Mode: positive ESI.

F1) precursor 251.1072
dominant: [165.070 [C13H9+ loss of C4H6O2],189.070 [C15H9+ loss of C2H6O2],190.077,191.088,201.067 [C16H9+ loss of CH6O2]]
intermediate: [166.074,179.085 [C14H11+ loss of C3H4O2],180.091,190.068,192.086,202.073,208.084,218.076,219.081 [C16H11O+ loss of CH4O]]
Call: The ion is C17H15O2+. Confidence 0.96. RT 4.1 min.

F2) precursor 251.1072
dominant: [165.070 [C13H9+ loss of C4H6O2],179.085 [C14H11+ loss of C3H4O2],189.070 [C15H9+ loss of C2H6O2],190.077,191.087]
intermediate: [178.072,180.093,201.063,201.074,203.083 [C16H11+ loss of CH4O2],208.087,218.074,219.079 [C16H11O+ loss of CH4O],219.090]
Call: The ion is C17H15O2+. Confidence 0.96. RT 4.1 min.

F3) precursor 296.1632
dominant: [191.085 [C15H11+],219.081 [C16H11O+ loss of C3H11NO],251.103 [C17H15O2+ loss of C2H7N]]
intermediate: [126.051,165.067,179.083 [C14H11+],180.086,189.069,190.078,201.068 [C16H9+ loss of C3H13NO2],201.082,236.084,251.117,252.112]
Call: The ion is C19H22NO2+. Confidence 1.00. RT 4.2 min.

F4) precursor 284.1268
dominant: [141.037,171.044 [C11H7O2+],199.036 [C12H7O3+ loss of C5H11N],199.045]
intermediate: [115.054 [C9H7+],141.030,142.037,143.049 [C10H7O+],184.108,189.056]
minor: [117.065,169.029,198.139,200.053]
Call: Ion C17H18NO3+, likely [M+H]+ of C17H17NO3; structure open. Confidence 0.97. RT 5.5 min.

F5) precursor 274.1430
dominant: [115.053 [C9H7+],123.043 [C7H7O2+],189.054 [C11H9O3+ loss of C5H11N]]
intermediate: [105.067,119.048 [C8H7O+],133.063 [C9H9O+],143.049 [C10H7O+],147.044 [C9H7O2+],152.104,161.058 [C10H9O2+],161.065,171.042 [C11H7O2+],190.056]
minor: [144.049]
Call: The ion is C16H20NO3+. Confidence 1.00. RT 6.0 min.

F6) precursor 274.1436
dominant: [115.053 [C9H7+],189.054 [C11H9O3+ loss of C5H11N]]
intermediate: [105.070 [C8H9+],116.055,123.043 [C7H7O2+],133.060,133.066,143.050,147.044 [C9H7O2+],161.060 [C10H9O2+],171.044 [C11H7O2+]]
minor: [119.048 [C8H7O+],151.100,190.058]
Call: The ion is C16H20NO3+. Confidence 1.00. RT 6.0 min.

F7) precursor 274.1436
dominant: [115.053 [C9H7+],189.054 [C11H9O3+ loss of C5H11N]]
intermediate: [105.070 [C8H9+],123.043 [C7H7O2+],133.064 [C9H9O+],143.046,143.052,147.043 [C9H7O2+],161.060 [C10H9O2+],171.043 [C11H7O2+]]
minor: [112.076 [C6H10NO+],116.059,119.051,151.097]
Call: The ion is C16H20NO3+. Confidence 1.00. RT 6.0 min.

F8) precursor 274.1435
dominant: [115.054 [C9H7+]]
intermediate: [105.071,123.043 [C7H7O2+],133.063 [C9H9O+],143.049 [C10H7O+],147.045,151.097,161.060 [C10H9O2+],171.041,189.051,189.058]
minor: [133.069,172.044,191.055]
Call: The ion is C16H20NO3+. Confidence 1.00. RT 6.0 min.

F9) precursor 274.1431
dominant: [115.054 [C9H7+],189.053 [C11H9O3+ loss of C5H11N]]
intermediate: [105.067,116.055,123.044 [C7H7O2+],131.048 [C9H7O+],133.064 [C9H9O+],147.042 [C9H7O2+],151.092,151.100,161.059 [C10H9O2+],162.064,164.104,171.037]
Call: The ion is C16H20NO3+. Confidence 1.00. RT 6.0 min.

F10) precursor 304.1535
dominant: [135.044 [C8H7O2+]]
intermediate: [133.024,135.023,143.048 [C10H7O+],175.034,189.053 [C11H9O3+],201.048]
minor: [105.074,115.054 [C9H7+],136.041,137.045,152.102,192.035,200.072]
Call: The ion is C17H22NO4+. Confidence 0.98. RT 6.2 min.

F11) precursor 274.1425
dominant: [115.053 [C9H7+]]
intermediate: [105.070 [C8H9+],116.057,123.041,133.060,143.049 [C10H7O+],147.044 [C9H7O2+],161.056,171.044 [C11H7O2+],189.052 [C11H9O3+ loss of C5H11N]]
minor: [150.087,152.102,162.065,189.063]
Call: The ion is C16H20NO3+. Confidence 1.00. RT 6.7 min.

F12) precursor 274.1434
dominant: [115.053 [C9H7+],189.057]
intermediate: [105.066,123.044 [C7H7O2+],133.066,143.048 [C10H7O+],147.043 [C9H7O2+],161.059 [C10H9O2+],162.065,171.045]
minor: [114.044,119.049 [C8H7O+],144.058,152.104]
Call: The ion is C16H20NO3+. Confidence 1.00. RT 6.7 min.

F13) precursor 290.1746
dominant: [137.058 [C8H9O2+]]
intermediate: [122.035,138.090 [C8H12NO+]]
minor: [112.071,112.077,138.056,138.063,290.172 [C17H24NO3+ precursor]]
Call: The ion is C17H24NO3+. Likely class: Phenols. Confidence 0.99. RT 6.7 min.

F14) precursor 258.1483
dominant: [117.068,145.064 [C10H9O+],173.060 [C11H9O2+ loss of C5H11N]]
intermediate: [107.050 [C7H7O+],115.053 [C9H7+],127.054 [C10H7+],131.046]
minor: [107.041,112.072,116.056,118.072,128.057,152.101,174.065]
Call: The ion is C16H20NO2+. Confidence 1.00. RT 6.7 min.

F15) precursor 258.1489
dominant: [117.068 [C9H9+],145.064 [C10H9O+],173.058 [C11H9O2+ loss of C5H11N]]
intermediate: [107.047 [C7H7O+],115.052 [C9H7+],127.052,131.050]
minor: [118.069,122.097 [C8H12N+],128.055,131.043,146.069,152.101,174.067]
Call: The ion is C16H20NO2+. Confidence 0.98. RT 6.8 min.

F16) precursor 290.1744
dominant: [137.059 [C8H9O2+]]
intermediate: [122.034,138.062,138.091 [C8H12NO+]]
minor: [112.075,131.047]
Call: The ion is C17H24NO3+. Likely class: Phenols. Confidence 0.99. RT 6.8 min.

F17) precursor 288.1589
dominant: [115.053 [C9H7+],137.059 [C8H9O2+],203.070 [C12H11O3+ loss of C5H11N]]
intermediate: [143.047 [C10H7O+],160.052,171.044 [C11H7O2+]]
minor: [122.034,131.053,132.055,146.039,175.078,188.039,188.046,204.071]
Call: The ion is C17H22NO3+. Likely class: Phenols. Confidence 1.00. RT 6.9 min.

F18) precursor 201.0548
dominant: [115.054 [C9H7+ loss of C3H2O3]]
intermediate: [116.058,131.050 [C9H7O+ loss of C3H2O2],143.049 [C10H7O+ loss of C2H2O2]]
minor: [105.064,117.070,118.042,127.054,131.042,132.051,144.057,160.049,160.056,171.043]
Call: The ion is C12H9O3+. Likely class: Benzodioxoles. Possibly formed in the source. Confidence 1.00. RT 6.9 min.

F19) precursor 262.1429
dominant: [148.050,191.070 [C11H11O3+ loss of C4H9N]]
intermediate: [120.058,133.028 [C8H5O2+],133.065 [C9H9O+],163.071,192.071]
minor: [105.035,105.065,119.037,119.043,121.063,144.014,163.082]
Call: The ion is C15H20NO3+. Likely class: Cinnamic acids and derivatives. Confidence 0.99. RT 7.0 min.

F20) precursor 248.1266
dominant: [145.027 [C9H5O2+]]
intermediate: [117.031,117.037,118.034,146.027,147.036,147.042 [C9H7O2+],163.036,175.032,175.039 [C10H7O3+ loss of C4H11N]]
minor: [118.039,135.037,201.071,248.126 [C14H18NO3+ precursor]]
Call: The ion is C14H18NO3+. Confidence 0.92. RT 7.0 min.

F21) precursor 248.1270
dominant: [117.032 [C8H5O+],145.027 [C9H5O2+],175.038 [C10H7O3+ loss of C4H11N]]
intermediate: [147.042 [C9H7O2+],163.038 [C9H7O3+ loss of C5H11N]]
minor: [105.067,118.038,119.051,135.038,146.024,146.032,147.049,176.033,176.047]
Call: The ion is C14H18NO3+. Likely class: Benzodioxoles. Confidence 1.00. RT 7.1 min.

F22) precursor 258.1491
dominant: [117.068 [C9H9+],145.065 [C10H9O+],173.061]
intermediate: [103.053 [C8H7+],107.048 [C7H7O+],115.050,127.053 [C10H7+],128.054,131.049 [C9H7O+],174.060]
minor: [112.077,115.061,116.060,131.038]
Call: The ion is C16H20NO2+. Confidence 1.00. RT 7.3 min.

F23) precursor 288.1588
dominant: [115.053 [C9H7+],203.069 [C12H11O3+ loss of C5H11N]]
intermediate: [116.057,137.056,137.063,143.043,143.050 [C10H7O+],144.058,160.052,161.059 [C10H9O2+],171.042 [C11H7O2+],172.050]
minor: [112.074 [C6H10NO+],145.062]
Call: The ion is C17H22NO3+. Likely class: Phenols. Confidence 1.00. RT 7.4 min.

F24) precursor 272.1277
dominant: [115.053 [C9H7+],135.044 [C8H7O2+]]
intermediate: [124.075,143.049 [C10H7O+],159.045,171.043 [C11H7O2+],201.055 [C12H9O3+ (piece *C(=O)C=CC=Cc1ccc2c(c1)OCO2)]]
minor: [116.057,117.069 [C9H9+],136.047,144.052,173.055,173.066,202.061]
Call: [M+H]+, C16H17NO3, O=C(C=CC=Cc1ccc2c(c1)OCO2)N1CCCC1, Piperyline [level 2]. RT 7.4 min.

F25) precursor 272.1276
dominant: [115.053 [C9H7+],135.044 [C8H7O2+]]
intermediate: [143.049 [C10H7O+],171.044 [C11H7O2+],201.052 [C12H9O3+ (piece *C(=O)C=CC=Cc1ccc2c(c1)OCO2)]]
minor: [116.054,116.059,124.074,136.044,136.052,143.057,159.044 [C10H7O2+],172.052,202.056]
Call: Piperyline, C16H17NO3, [M+H]+, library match (level 2). SMILES O=C(C=CC=Cc1ccc2c(c1)OCO2)N1CCCC1. Belongs to Benzodioxoles. RT 7.5 min.

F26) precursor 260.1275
dominant: [145.028 [C9H5O2+],175.038 [C10H7O3+ loss of C5H11N]]
intermediate: [117.034 [C8H5O+],147.042 [C9H7O2+],163.037 [C9H7O3+ loss of C6H11N]]
minor: [118.030,135.045,146.033,164.035,176.041,176.100,233.182]
Call: [M+H]+ of C15H17NO3. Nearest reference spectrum Ilepcimide, O=C(C=Cc1ccc2c(c1)OCO2)N1CCCCC1; the fit is partial, so an isomer is as likely. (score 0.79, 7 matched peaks). RT 7.5 min.

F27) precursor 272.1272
dominant: [115.054 [C9H7+],135.043 [C8H7O2+]]
intermediate: [116.056,117.065,143.047 [C10H7O+],171.042 [C11H7O2+],171.049,201.051,201.061]
minor: [105.034,136.043,136.050,137.084,173.059 [C11H9O2+ loss of C5H9NO]]
Call: Formula C16H17NO3, ion [M+H]+. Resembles Piperyline (O=C(C=CC=Cc1ccc2c(c1)OCO2)N1CCCC1) but not peak for peak; possibly an isomer. Compound class: Organoheterocyclic compounds > Benzodioxoles. RT 7.5 min.

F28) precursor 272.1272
dominant: [115.053 [C9H7+],135.043 [C8H7O2+]]
intermediate: [116.057,143.048 [C10H7O+],171.043 [C11H7O2+],201.055 [C12H9O3+ (piece *C(=O)C=CC=Cc1ccc2c(c1)OCO2)]]
minor: [117.074,136.049,136.078,144.051,159.045 [C10H7O2+],172.049,173.059 [C11H9O2+ (piece *C=CC=Cc1ccc2c(c1)OCO2)],202.061]
Call: C16H17NO3, seen as [M+H]+. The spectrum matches Piperyline, O=C(C=CC=Cc1ccc2c(c1)OCO2)N1CCCC1 (MSI level 2). RT 7.6 min.

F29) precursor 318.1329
dominant: [149.023 [C8H5O3+],205.050 [C11H9O4+]]
intermediate: [121.028 [C7H5O2+],150.026,159.043 [C10H7O2+],177.054 [C10H9O3+]]
minor: [103.052 [C8H7+],112.074,131.046,131.052,147.042 [C9H7O2+],168.104,178.055,206.053]
Call: The ion is C17H20NO5+. Confidence 0.99. RT 7.6 min.

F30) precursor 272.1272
dominant: [115.052 [C9H7+],135.043 [C8H7O2+],201.054 [C12H9O3+ (piece *C(=O)C=CC=Cc1ccc2c(c1)OCO2)]]
intermediate: [116.056,143.048 [C10H7O+],159.042 [C10H7O2+],171.044 [C11H7O2+]]
minor: [117.069 [C9H9+],136.046,137.083,144.051,173.054,173.060,202.057]
Call: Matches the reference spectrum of Piperyline. Formula C16H17NO3, ion [M+H]+, structure O=C(C=CC=Cc1ccc2c(c1)OCO2)N1CCCC1. Class: Organoheterocyclic compounds / Benzodioxoles. RT 7.6 min.

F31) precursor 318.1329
dominant: [149.022 [C8H5O3+]]
intermediate: [159.045,177.055 [C10H9O3+],205.047 [C11H9O4+],205.055]
minor: [103.052 [C8H7+],112.078,119.048 [C8H7O+],121.029,135.043,147.040,150.024,168.100 [C9H14NO2+],206.053]
Call: The ion is C17H20NO5+. Confidence 0.99. RT 7.7 min.

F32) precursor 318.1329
dominant: [149.023 [C8H5O3+]]
intermediate: [150.026,177.053 [C10H9O3+],205.050 [C11H9O4+]]
minor: [103.054 [C8H7+],119.049 [C8H7O+],121.027 [C7H5O2+],131.054,147.039,147.046,159.040,159.048,168.099,206.052]
Call: The ion is C17H20NO5+. Confidence 0.99. RT 7.7 min.

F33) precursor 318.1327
dominant: [149.021 [C8H5O3+]]
intermediate: [177.055 [C10H9O3+],205.050]
minor: [103.053 [C8H7+],112.070,121.026,131.050,133.030,149.054,150.028,159.044 [C10H7O2+],168.102,178.059,206.051]
Call: Ion C17H20NO5+, likely [M+H]+ of C17H19NO5; structure open. Confidence 0.95. RT 7.7 min.
Structure candidates for C17H19NO5 [M+H]+, most likely first: Piperodione, O=C(CCC(=O)c1ccc2c(c1)OCO2)C(=O)N1CCCCC1: 0.47 | not listed: 0.53

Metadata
MS platform: Xevo G2 Q-Tof
Material: plant
Extract: methanol extract
Method: positive ion mode, Xevo G2 Q-TOF, C18 LC-MS/MS
Project: LC-MS/MS data from 337 Medicinal Plants listed in Korean Pharmacopeia
Keywords: Medicinal plants, Korean Pharmacopeia, Specialized Metabolites
MassIVE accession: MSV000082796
